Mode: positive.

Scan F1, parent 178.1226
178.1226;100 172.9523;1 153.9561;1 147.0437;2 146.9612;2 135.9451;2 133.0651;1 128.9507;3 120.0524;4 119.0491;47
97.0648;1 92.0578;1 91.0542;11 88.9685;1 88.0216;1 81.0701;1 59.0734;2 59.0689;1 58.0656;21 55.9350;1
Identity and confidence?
The ion is C11H16NO+. Likely class: Benzene and substituted derivatives. Estimated probability 1.00. Eluted at 0.8 min.
Ranked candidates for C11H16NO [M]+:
  (3-formylphenyl)methyl-trimethylazanium, C[N+](C)(C)Cc1cccc(C=O)c1: 0.34
  (2-formylphenyl)methyl-trimethylazanium, C[N+](C)(C)Cc1ccccc1C=O: 0.27
  trimethyl(phenacyl)azanium, C[N+](C)(C)CC(=O)c1ccccc1: 0.16
  (4-formylphenyl)methyl-trimethylazanium, C[N+](C)(C)Cc1ccc(C=O)cc1: 0.04
  none of these: 0.19
Assigned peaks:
  178.1226: precursor
  119.0491: C8H7O+ (loss of C3H9N)
  91.0542: C7H7+ (loss of C4H9NO)
  58.0656: C3H8N+ (loss of C8H8O)

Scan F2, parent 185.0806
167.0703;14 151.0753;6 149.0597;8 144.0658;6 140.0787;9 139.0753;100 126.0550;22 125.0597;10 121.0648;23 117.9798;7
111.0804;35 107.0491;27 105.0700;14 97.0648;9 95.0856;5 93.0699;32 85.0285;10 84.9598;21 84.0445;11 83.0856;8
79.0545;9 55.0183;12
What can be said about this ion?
C9H13O4+; most likely C9H12O4 as [M+H]+. No structure assigned. Estimated probability 0.85. Eluted at 0.9 min.
Assigned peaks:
  167.0703: C9H11O3+ (loss of H2O)
  149.0597: C9H9O2+ (loss of 2 H2O)
  139.0753: C8H11O2+ (loss of CH2O2)
  125.0597: C7H9O2+ (loss of C2H4O2)
  121.0648: C8H9O+ (loss of CH2O2 + H2O)
  111.0804: C7H11O+ (loss of C2H2O3)
  107.0491: C7H7O+ (loss of C2H6O3)
  105.0700: C8H9+ (loss of CH4O4)
  97.0648: C6H9O+ (loss of C3H4O3)
  95.0856: C7H11+ (loss of C2H2O4)
  93.0699: C7H9+ (loss of C2H4O4)
  85.0285: C4H5O2+ (loss of C5H8O2)
  83.0856: C6H11+ (loss of C3H2O4)
  79.0545: C6H7+ (loss of C3H6O4)
  55.0183: C3H3O+ (loss of C6H10O3)

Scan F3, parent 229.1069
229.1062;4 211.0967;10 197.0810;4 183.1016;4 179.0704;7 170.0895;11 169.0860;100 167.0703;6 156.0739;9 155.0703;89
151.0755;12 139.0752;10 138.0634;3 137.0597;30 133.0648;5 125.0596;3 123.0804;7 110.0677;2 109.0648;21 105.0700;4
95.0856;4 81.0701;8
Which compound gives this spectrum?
Level 3: related to the [M+H]+ ion of 1-(2-hydroxy-4,6-dimethoxyphenyl)-2-methoxyethan-1-one, COCC(=O)c1c(O)cc(OC)cc1OC, with +H2 (+2.0157 Da). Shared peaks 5, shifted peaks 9. That gives C11H16O5 ([M+H]+). The link is tentative. Eluted at 0.9 min.
Assigned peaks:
  229.1062: precursor
  211.0967: C11H15O4+ (loss of H2O)
  197.0810: C10H13O4+ (loss of CH4O)
  183.1016: C10H15O3+ (loss of CH2O2)
  169.0860: C9H13O3+ (loss of C2H4O2)
  167.0703: C9H11O3+ (loss of C2H6O2)
  155.0703: C8H11O3+ (loss of C3H6O2)
  151.0755: C9H11O2+ (loss of C2H6O3)
  139.0752: C8H11O2+ (loss of C3H6O3)
  125.0596: C7H9O2+ (loss of C4H8O3)
  123.0804: C8H11O+ (loss of C3H6O4)
  109.0648: C7H9O+ (loss of C4H8O4)
  81.0701: C6H9+ (loss of C5H8O5)

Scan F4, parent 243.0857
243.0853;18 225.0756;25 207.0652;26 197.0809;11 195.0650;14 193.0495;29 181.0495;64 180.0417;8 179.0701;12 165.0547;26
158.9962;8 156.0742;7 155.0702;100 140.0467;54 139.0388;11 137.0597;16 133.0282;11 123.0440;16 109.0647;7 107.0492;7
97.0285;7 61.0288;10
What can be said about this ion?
C11H15O6+; most likely C11H14O6 as [M+H]+. No structure assigned. Likely class: Organooxygen compounds. Estimated probability 0.97. Eluted at 0.9 min.
Ranked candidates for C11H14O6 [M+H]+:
  2,3-dihydroxy-1-(4-hydroxy-3,5-dimethoxyphenyl)propan-1-one, COc1cc(C(=O)C(O)CO)cc(OC)c1O: 0.48
  methyl 2-hydroxy-2-(4-hydroxy-3,5-dimethoxyphenyl)acetate, COC(=O)C(O)c1cc(OC)c(O)c(OC)c1: 0.04
  none of these: 0.48
Assigned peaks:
  243.0853: precursor
  225.0756: C11H13O5+ (loss of H2O)
  207.0652: C11H11O4+ (loss of 2 H2O)
  197.0809: C10H13O4+ (loss of CH2O2)
  195.0650: C10H11O4+ (loss of CH4O2)
  193.0495: C10H9O4+ (loss of CH6O2)
  181.0495: C9H9O4+ (loss of C2H6O2)
  179.0701: C10H11O3+ (loss of CH2O2 + H2O)
  165.0547: C9H9O3+ (loss of C2H6O3)
  155.0702: C8H11O3+ (loss of C3H4O3)
  140.0467: C7H8O3+•
  139.0388: C7H7O3+ (loss of C4H8O3)
  133.0282: C8H5O2+ (loss of C3H10O4)
  123.0440: C7H7O2+ (loss of C4H8O4)
  109.0647: C7H9O+ (loss of C4H6O5)
  107.0492: C7H7O+ (loss of C4H8O5)
  97.0285: C5H5O2+ (loss of C6H10O4)
  61.0288: C2H5O2+ (loss of C9H10O4)

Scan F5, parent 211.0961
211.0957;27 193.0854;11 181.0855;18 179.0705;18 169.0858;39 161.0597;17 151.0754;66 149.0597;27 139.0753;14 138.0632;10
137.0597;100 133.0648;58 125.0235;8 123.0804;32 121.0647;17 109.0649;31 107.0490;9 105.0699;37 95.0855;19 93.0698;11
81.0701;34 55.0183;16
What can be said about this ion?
The ion is C11H15O4+. Estimated probability 1.00. Eluted at 1.0 min.
Assigned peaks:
  211.0957: precursor
  193.0854: C11H13O3+ (loss of H2O)
  181.0855: C10H13O3+ (loss of CH2O)
  179.0705: C10H11O3+ (loss of CH4O)
  169.0858: C9H13O3+ (loss of C2H2O)
  161.0597: C10H9O2+ (loss of CH6O2)
  151.0754: C9H11O2+ (loss of C2H4O2)
  149.0597: C9H9O2+ (loss of C2H6O2)
  139.0753: C8H11O2+ (loss of C3H4O2)
  133.0648: C9H9O+ (loss of C2H6O3)
  125.0235: C6H5O3+ (loss of C5H10O)
  123.0804: C8H11O+ (loss of C3H4O3)
  121.0647: C8H9O+ (loss of C3H6O3)
  109.0649: C7H9O+ (loss of C4H6O3)
  107.0490: C7H7O+ (loss of C4H8O3)
  105.0699: C8H9+ (loss of C3H6O4)
  95.0855: C7H11+ (loss of C4H4O4)
  93.0698: C7H9+ (loss of C4H6O4)
  81.0701: C6H9+ (loss of C5H6O4)
  55.0183: C3H3O+ (loss of C8H12O3)

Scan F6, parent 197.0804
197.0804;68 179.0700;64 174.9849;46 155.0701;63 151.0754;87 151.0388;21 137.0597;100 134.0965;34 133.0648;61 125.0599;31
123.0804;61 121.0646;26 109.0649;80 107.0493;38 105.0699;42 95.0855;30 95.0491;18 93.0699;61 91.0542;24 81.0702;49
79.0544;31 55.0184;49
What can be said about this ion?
The ion is C10H13O4+. Estimated probability 1.00. Eluted at 1.0 min.
Assigned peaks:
  197.0804: precursor
  179.0700: C10H11O3+ (loss of H2O)
  155.0701: C8H11O3+ (loss of C2H2O)
  151.0754: C9H11O2+ (loss of CH2O2)
  151.0388: C8H7O3+ (loss of C2H6O)
  133.0648: C9H9O+ (loss of CH2O2 + H2O)
  125.0599: C7H9O2+ (loss of C3H4O2)
  123.0804: C8H11O+ (loss of C2H2O3)
  121.0646: C8H9O+ (loss of C2H4O3)
  109.0649: C7H9O+ (loss of C3H4O3)
  107.0493: C7H7O+ (loss of C3H6O3)
  105.0699: C8H9+ (loss of C2H4O4)
  95.0855: C7H11+ (loss of C3H2O4)
  95.0491: C6H7O+ (loss of C4H6O3)
  93.0699: C7H9+ (loss of C3H4O4)
  91.0542: C7H7+ (loss of C3H6O4)
  81.0702: C6H9+ (loss of C4H4O4)
  79.0544: C6H7+ (loss of C4H6O4)
  55.0184: C3H3O+ (loss of C7H10O3)

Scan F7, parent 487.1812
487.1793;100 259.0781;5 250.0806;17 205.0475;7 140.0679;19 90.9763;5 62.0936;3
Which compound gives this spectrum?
Not annotated. Eluted at 1.0 min.

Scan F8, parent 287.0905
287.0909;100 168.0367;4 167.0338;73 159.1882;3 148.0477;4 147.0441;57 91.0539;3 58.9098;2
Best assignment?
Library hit: Sakuranetin; C16H14O5; [M+H]+; COc1cc(O)c2c(c1)OC(c1ccc(O)cc1)CC2=O. Class: Phenylpropanoids and polyketides / Flavonoids. Eluted at 1.1 min.
Assigned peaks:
  287.0909: precursor
  167.0338: C8H7O4+ (loss of C8H8O)
  147.0441: C9H7O2+ (loss of C7H8O3)
  91.0539: C7H7+ benzyl/tropylium

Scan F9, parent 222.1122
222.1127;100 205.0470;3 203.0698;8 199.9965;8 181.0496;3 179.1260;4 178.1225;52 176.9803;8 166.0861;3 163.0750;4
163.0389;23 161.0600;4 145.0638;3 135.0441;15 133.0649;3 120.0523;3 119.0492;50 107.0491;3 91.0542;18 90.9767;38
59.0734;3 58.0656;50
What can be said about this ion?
The ion is C12H16NO3+. Estimated probability 1.00. Eluted at 1.1 min.
Ranked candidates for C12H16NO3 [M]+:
  C[N+](C)(C)CC(=O)c1ccc(C(=O)O)cc1 (in silico): 0.09
  C[N+](C)(C)C(C(=O)O)C(=O)c1ccccc1 (in silico): 0.07
  none of these: 0.84
Assigned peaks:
  222.1127: precursor
  178.1225: C11H16NO+ (loss of CO2)
  166.0861: C9H12NO2+ (loss of C3H4O)
  163.0750: C10H11O2+ (loss of C2H5NO)
  163.0389: C9H7O3+ (loss of C3H9N)
  161.0600: C10H9O2+ (loss of C2H7NO)
  145.0638: C10H9O+ (loss of C2H7NO2)
  135.0441: C8H7O2+ (loss of C4H9NO)
  133.0649: C9H9O+ (loss of C3H7NO2)
  119.0492: C8H7O+ (loss of C4H9NO2)
  107.0491: C7H7O+ (loss of C5H9NO2)
  91.0542: C7H7+ (loss of C5H9NO3)
  58.0656: C3H8N+ (loss of C9H8O3)

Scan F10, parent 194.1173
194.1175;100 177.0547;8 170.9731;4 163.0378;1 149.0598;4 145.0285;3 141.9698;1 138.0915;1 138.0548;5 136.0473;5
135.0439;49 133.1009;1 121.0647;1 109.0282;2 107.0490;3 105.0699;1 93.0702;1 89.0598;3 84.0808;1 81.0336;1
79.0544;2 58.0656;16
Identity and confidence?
The ion is C11H16NO2+. Estimated probability 1.00. Eluted at 1.2 min.
Ranked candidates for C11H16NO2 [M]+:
  (4-carboxyphenyl)methyl-trimethylazanium, C[N+](C)(C)Cc1ccc(C(=O)O)cc1: 0.15
  none of these: 0.85
Assigned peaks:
  194.1175: precursor
  149.0598: C9H9O2+ (loss of C2H7N)
  138.0548: C7H8NO2+ (loss of C4H8)
  135.0439: C8H7O2+ (loss of C3H9N)
  109.0282: C6H5O2+ (loss of C5H11N)
  107.0490: C7H7O+ (loss of C4H9NO)
  79.0544: C6H7+ (loss of C5H9NO2)
  58.0656: C3H8N+ (loss of C8H8O2)

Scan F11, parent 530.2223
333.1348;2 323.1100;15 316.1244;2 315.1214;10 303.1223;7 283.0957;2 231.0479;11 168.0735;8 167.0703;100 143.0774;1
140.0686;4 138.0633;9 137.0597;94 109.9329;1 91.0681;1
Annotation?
C24H36NO12+; most likely C24H32O12 as [M+NH4]+. No structure assigned. Estimated probability 0.99. Eluted at 1.2 min.
Assigned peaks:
  303.1223: C17H19O5+
  167.0703: C9H11O3+

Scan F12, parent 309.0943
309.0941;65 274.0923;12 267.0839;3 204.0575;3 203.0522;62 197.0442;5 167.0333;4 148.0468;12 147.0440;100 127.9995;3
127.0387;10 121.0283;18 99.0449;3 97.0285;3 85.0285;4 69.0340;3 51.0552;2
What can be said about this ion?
C13H18NaO7+; most likely C13H18O7 as [M+Na]+. No structure assigned. Estimated probability 0.96. Eluted at 1.3 min.
Assigned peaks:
  309.0941: precursor
  203.0522: C6H12NaO6+ (loss of C7H6O)
  197.0442: C9H9O5+ (loss of C4H9NaO2)
  167.0333: C8H7O4+ (loss of C5H11NaO3)
  147.0440: C9H7O2+ (loss of C4H11NaO5)
  127.0387: C6H7O3+ (loss of C7H11NaO4)
  121.0283: C7H5O2+ (loss of C6H13NaO5)

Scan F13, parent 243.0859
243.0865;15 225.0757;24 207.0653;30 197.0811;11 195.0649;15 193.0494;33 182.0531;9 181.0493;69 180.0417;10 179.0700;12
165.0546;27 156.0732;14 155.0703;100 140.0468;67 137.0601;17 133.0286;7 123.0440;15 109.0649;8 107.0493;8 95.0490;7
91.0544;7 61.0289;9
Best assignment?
C11H15O6+; most likely C11H14O6 as [M+H]+. No structure assigned. Likely class: Organooxygen compounds. Estimated probability 0.98. Eluted at 1.3 min.
Ranked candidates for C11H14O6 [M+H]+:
  2,3-dihydroxy-1-(4-hydroxy-3,5-dimethoxyphenyl)propan-1-one, COc1cc(C(=O)C(O)CO)cc(OC)c1O: 0.48
  methyl 2-hydroxy-2-(4-hydroxy-3,5-dimethoxyphenyl)acetate, COC(=O)C(O)c1cc(OC)c(O)c(OC)c1: 0.04
  none of these: 0.48
Assigned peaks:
  243.0865: precursor
  225.0757: C11H13O5+ (loss of H2O)
  207.0653: C11H11O4+ (loss of 2 H2O)
  197.0811: C10H13O4+ (loss of CH2O2)
  195.0649: C10H11O4+ (loss of CH4O2)
  193.0494: C10H9O4+ (loss of CH6O2)
  181.0493: C9H9O4+ (loss of C2H6O2)
  180.0417: C9H8O4+•
  179.0700: C10H11O3+ (loss of CH2O2 + H2O)
  165.0546: C9H9O3+ (loss of C2H6O3)
  155.0703: C8H11O3+ (loss of C3H4O3)
  140.0468: C7H8O3+•
  133.0286: C8H5O2+ (loss of C3H10O4)
  123.0440: C7H7O2+ (loss of C4H8O4)
  109.0649: C7H9O+ (loss of C4H6O5)
  107.0493: C7H7O+ (loss of C4H8O5)
  95.0490: C6H7O+ (loss of C5H8O5)
  91.0544: C7H7+ (loss of C4H8O6)
  61.0289: C2H5O2+ (loss of C9H10O4)

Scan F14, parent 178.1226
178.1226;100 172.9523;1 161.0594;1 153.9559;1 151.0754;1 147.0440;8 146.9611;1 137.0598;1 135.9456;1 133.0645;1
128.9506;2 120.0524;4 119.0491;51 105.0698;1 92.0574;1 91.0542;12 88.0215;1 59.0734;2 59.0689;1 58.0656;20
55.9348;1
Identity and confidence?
The ion is C11H16NO+. Likely class: Benzene and substituted derivatives. Estimated probability 1.00. Eluted at 1.4 min.
Ranked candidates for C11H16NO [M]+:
  (3-formylphenyl)methyl-trimethylazanium, C[N+](C)(C)Cc1cccc(C=O)c1: 0.34
  (2-formylphenyl)methyl-trimethylazanium, C[N+](C)(C)Cc1ccccc1C=O: 0.27
  trimethyl(phenacyl)azanium, C[N+](C)(C)CC(=O)c1ccccc1: 0.16
  (4-formylphenyl)methyl-trimethylazanium, C[N+](C)(C)Cc1ccc(C=O)cc1: 0.04
  none of these: 0.19
Assigned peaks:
  178.1226: precursor
  119.0491: C8H7O+ (loss of C3H9N)
  91.0542: C7H7+ (loss of C4H9NO)
  58.0656: C3H8N+ (loss of C8H8O)

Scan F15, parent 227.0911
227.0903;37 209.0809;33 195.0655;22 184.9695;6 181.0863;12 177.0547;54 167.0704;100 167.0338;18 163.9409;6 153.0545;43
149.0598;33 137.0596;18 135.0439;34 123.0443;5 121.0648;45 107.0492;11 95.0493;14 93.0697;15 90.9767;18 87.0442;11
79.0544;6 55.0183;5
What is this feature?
C11H15O5+; most likely C11H14O5 as [M+H]+. No structure assigned. Estimated probability 0.92. Eluted at 1.5 min.
Assigned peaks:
  227.0903: precursor
  209.0809: C11H13O4+ (loss of H2O)
  195.0655: C10H11O4+ (loss of CH4O)
  181.0863: C10H13O3+ (loss of CH2O2)
  177.0547: C10H9O3+ (loss of CH6O2)
  167.0704: C9H11O3+ (loss of C2H4O2)
  167.0338: C8H7O4+ (loss of C3H8O)
  153.0545: C8H9O3+ (loss of C3H6O2)
  149.0598: C9H9O2+ (loss of C2H6O3)
  135.0439: C8H7O2+ (loss of C3H8O3)
  123.0443: C7H7O2+ (loss of C4H8O3)
  121.0648: C8H9O+ (loss of C3H6O4)
  107.0492: C7H7O+ (loss of C4H8O4)
  95.0493: C6H7O+ (loss of C5H8O4)
  93.0697: C7H9+ (loss of C4H6O5)
  87.0442: C4H7O2+ (loss of C7H8O3)
  79.0544: C6H7+ (loss of C5H8O5)
  55.0183: C3H3O+ (loss of C8H12O4)

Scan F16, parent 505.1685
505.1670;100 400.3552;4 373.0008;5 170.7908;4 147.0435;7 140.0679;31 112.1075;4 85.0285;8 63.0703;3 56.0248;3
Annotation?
Unassigned. Eluted at 1.6 min.

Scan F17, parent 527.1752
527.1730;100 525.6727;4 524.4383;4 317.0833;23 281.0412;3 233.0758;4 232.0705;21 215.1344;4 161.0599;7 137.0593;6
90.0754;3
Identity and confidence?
C22H32NaO13+; most likely C22H32O13 as [M+Na]+. No structure assigned. Likely class: Organooxygen compounds. Estimated probability 0.93. Eluted at 1.7 min.
Ranked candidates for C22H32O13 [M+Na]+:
  COc1cc(C=CCO)cc(OC)c1OC1OC(CO)C(O)C(O)C1OC1OCC(O)(CO)C1O: 0.18
  Tinosinen, COc1cc(C=CCO)cc(OC)c1OC1OC(CO)C(O)C(OC2OCC(O)(CO)C2O)C1O: 0.16
  COc1cc(C=CCO)cc(OC)c1OC1OC(CO)C(O)C(OC2OCC(O)(OC)C2O)C1O: 0.04
  none of these: 0.62
Assigned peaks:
  527.1730: precursor
  317.0833: C11H18NaO9+
  232.0705: C11H13NaO4+•
  161.0599: C10H9O2+

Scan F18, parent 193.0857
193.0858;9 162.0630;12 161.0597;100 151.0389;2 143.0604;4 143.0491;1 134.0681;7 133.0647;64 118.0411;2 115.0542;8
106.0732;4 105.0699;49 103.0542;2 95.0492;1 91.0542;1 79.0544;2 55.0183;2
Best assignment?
The ion is C11H13O3+. Likely class: Phenols. Estimated probability 1.00. Eluted at 1.7 min.
Assigned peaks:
  193.0858: precursor
  161.0597: C10H9O2+ (loss of CH4O)
  133.0647: C9H9O+ (loss of C2H4O2)
  115.0542: C9H7+ (loss of C2H6O3)
  105.0699: C8H9+ (loss of C3H4O3)

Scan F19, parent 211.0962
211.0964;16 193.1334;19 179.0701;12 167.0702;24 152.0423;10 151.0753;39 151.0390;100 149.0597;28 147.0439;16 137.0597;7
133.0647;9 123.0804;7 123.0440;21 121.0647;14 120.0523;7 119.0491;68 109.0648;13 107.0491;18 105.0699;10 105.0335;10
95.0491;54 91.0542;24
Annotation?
The ion is C11H15O4+. Estimated probability 1.00. Eluted at 1.7 min.
Assigned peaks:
  211.0964: precursor
  179.0701: C10H11O3+ (loss of CH4O)
  167.0702: C9H11O3+ (loss of C2H4O)
  151.0753: C9H11O2+ (loss of C2H4O2)
  151.0390: C8H7O3+ (loss of C3H8O)
  149.0597: C9H9O2+ (loss of C2H6O2)
  147.0439: C9H7O2+ (loss of C2H8O2)
  133.0647: C9H9O+ (loss of C2H6O3)
  123.0804: C8H11O+ (loss of C3H4O3)
  123.0440: C7H7O2+ (loss of C4H8O2)
  121.0647: C8H9O+ (loss of C3H6O3)
  119.0491: C8H7O+ (loss of C3H8O3)
  109.0648: C7H9O+ (loss of C4H6O3)
  107.0491: C7H7O+ (loss of C4H8O3)
  105.0699: C8H9+ (loss of C3H6O4)
  105.0335: C7H5O+ (loss of C4H10O3)
  95.0491: C6H7O+ (loss of C5H8O3)
  91.0542: C7H7+ (loss of C4H8O4)

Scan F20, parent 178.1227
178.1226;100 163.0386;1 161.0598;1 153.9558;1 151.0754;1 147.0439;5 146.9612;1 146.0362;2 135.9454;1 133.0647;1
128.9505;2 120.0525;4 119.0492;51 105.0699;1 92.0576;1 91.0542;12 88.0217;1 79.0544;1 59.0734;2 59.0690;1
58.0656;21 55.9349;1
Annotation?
The ion is C11H16NO+. Likely class: Benzene and substituted derivatives. Estimated probability 1.00. Eluted at 1.7 min.
Ranked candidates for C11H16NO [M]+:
  (3-formylphenyl)methyl-trimethylazanium, C[N+](C)(C)Cc1cccc(C=O)c1: 0.34
  (2-formylphenyl)methyl-trimethylazanium, C[N+](C)(C)Cc1ccccc1C=O: 0.27
  trimethyl(phenacyl)azanium, C[N+](C)(C)CC(=O)c1ccccc1: 0.16
  (4-formylphenyl)methyl-trimethylazanium, C[N+](C)(C)Cc1ccc(C=O)cc1: 0.04
  none of these: 0.19
Assigned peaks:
  178.1226: precursor
  119.0492: C8H7O+ (loss of C3H9N)
  91.0542: C7H7+ (loss of C4H9NO)
  58.0656: C3H8N+ (loss of C8H8O)

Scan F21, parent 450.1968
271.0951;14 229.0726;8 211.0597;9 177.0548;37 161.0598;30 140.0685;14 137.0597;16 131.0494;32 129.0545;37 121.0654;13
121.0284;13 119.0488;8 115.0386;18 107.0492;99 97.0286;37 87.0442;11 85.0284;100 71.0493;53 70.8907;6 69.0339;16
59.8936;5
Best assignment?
C19H32NO11+; most likely C19H28O11 as [M+NH4]+. No structure assigned. Estimated probability 0.99. Eluted at 1.8 min.
Assigned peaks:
  271.0951: C16H15O4+ (loss of C3H17NO7)
  211.0597: C10H11O5+
  177.0548: C10H9O3+
  161.0598: C10H9O2+
  131.0494: C9H7O+
  129.0545: C6H9O3+
  121.0654: C8H9O+
  121.0284: C7H5O2+
  119.0488: C8H7O+
  115.0386: C5H7O3+
  107.0492: C7H7O+
  97.0286: C5H5O2+
  87.0442: C4H7O2+
  85.0284: C4H5O2+
  71.0493: C4H7O+
  69.0339: C4H5O+

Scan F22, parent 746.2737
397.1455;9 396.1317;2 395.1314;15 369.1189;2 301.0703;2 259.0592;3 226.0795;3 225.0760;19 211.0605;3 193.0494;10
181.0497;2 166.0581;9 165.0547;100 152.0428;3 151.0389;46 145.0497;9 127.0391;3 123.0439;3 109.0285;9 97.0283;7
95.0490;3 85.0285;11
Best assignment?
C29H48NO21+; most likely C29H44O21 as [M+NH4]+. No structure assigned. Likely class: Prenol lipids. Estimated probability 0.95. Eluted at 1.8 min.
Assigned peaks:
  225.0760: C11H13O5+
  193.0494: C10H9O4+
  165.0547: C9H9O3+
  151.0389: C8H7O3+
  145.0497: C6H9O4+
  109.0285: C6H5O2+
  97.0283: C5H5O2+
  85.0285: C4H5O2+

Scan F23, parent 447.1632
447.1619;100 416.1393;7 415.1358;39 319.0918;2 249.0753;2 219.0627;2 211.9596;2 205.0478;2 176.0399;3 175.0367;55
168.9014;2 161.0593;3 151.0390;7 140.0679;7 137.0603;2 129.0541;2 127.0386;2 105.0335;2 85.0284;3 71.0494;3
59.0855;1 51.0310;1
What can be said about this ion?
C21H28NaO9+; most likely C21H28O9 as [M+Na]+. No structure assigned. Estimated probability 0.97. Eluted at 1.8 min.
Ranked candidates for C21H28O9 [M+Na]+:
  COc1cc(C(OC)C(CO)Oc2ccc(C(O)C(O)CO)cc2OC)ccc1O: 0.10
  none of these: 0.90
Assigned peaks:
  447.1619: precursor
  415.1358: C20H24NaO8+ (loss of CH4O)
  205.0478: C9H10NaO4+
  175.0367: C8H8NaO3+
  161.0593: C10H9O2+
  151.0390: C8H7O3+
  85.0284: C4H5O2+
  71.0494: C4H7O+

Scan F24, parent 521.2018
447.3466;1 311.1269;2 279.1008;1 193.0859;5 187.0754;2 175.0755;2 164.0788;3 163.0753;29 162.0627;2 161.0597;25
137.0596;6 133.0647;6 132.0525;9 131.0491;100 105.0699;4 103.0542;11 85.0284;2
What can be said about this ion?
The ion is C26H33O11+. Estimated probability 1.00. Eluted at 1.8 min.
Assigned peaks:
  193.0859: C11H13O3+
  163.0753: C10H11O2+
  161.0597: C10H9O2+
  133.0647: C9H9O+
  131.0491: C9H7O+
  105.0699: C8H9+
  103.0542: C8H7+

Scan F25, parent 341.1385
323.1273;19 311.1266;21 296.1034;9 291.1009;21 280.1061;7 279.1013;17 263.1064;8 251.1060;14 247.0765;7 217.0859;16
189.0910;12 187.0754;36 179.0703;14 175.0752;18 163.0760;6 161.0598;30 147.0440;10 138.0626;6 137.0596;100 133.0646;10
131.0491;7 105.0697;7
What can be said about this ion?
The ion is C20H21O5+. Estimated probability 1.00. Eluted at 1.9 min.
Assigned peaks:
  323.1273: C20H19O4+ (loss of H2O)
  311.1266: C19H19O4+ (loss of CH2O)
  291.1009: C19H15O3+ (loss of CH6O2)
  279.1013: C18H15O3+ (loss of C2H6O2)
  263.1064: C18H15O2+ (loss of C2H6O3)
  251.1060: C17H15O2+ (loss of C3H6O3)
  247.0765: C17H11O2+ (loss of C3H10O3)
  217.0859: C13H13O3+ (loss of C7H8O2)
  189.0910: C12H13O2+ (loss of C8H8O3)
  187.0754: C12H11O2+ (loss of C8H10O3)
  179.0703: C10H11O3+ (loss of C10H10O2)
  175.0752: C11H11O2+ (loss of C9H10O3)
  163.0760: C10H11O2+ (loss of C10H10O3)
  161.0598: C10H9O2+ (loss of C10H12O3)
  147.0440: C9H7O2+ (loss of C11H14O3)
  133.0646: C9H9O+
  131.0491: C9H7O+
  105.0697: C8H9+

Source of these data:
Organism or sample type: Mus musculus
Mass spectrometer: Q Exactive
Preparation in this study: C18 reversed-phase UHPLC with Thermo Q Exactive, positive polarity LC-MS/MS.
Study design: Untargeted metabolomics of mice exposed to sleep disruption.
Treatment: sleep disruption (group not specified)
Method: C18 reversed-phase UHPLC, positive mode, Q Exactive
Strain: C57BL/6N
Data set: ONR MouseStudy
